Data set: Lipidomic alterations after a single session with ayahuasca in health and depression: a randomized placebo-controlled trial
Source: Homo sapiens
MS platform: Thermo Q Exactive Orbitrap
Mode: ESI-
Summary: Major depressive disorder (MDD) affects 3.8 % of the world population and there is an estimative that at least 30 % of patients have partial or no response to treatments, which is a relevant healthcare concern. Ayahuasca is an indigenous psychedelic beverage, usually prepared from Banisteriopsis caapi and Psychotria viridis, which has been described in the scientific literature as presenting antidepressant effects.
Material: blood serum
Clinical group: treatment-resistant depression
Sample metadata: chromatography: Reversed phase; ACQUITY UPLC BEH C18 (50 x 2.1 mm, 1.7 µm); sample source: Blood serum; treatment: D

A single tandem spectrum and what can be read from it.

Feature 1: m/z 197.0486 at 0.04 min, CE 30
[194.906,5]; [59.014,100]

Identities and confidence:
1 (197.0486): Level 4: C6H14O5S | [M-H]-.
Peak formulas, by exact mass: 59.014 C2H3O2-
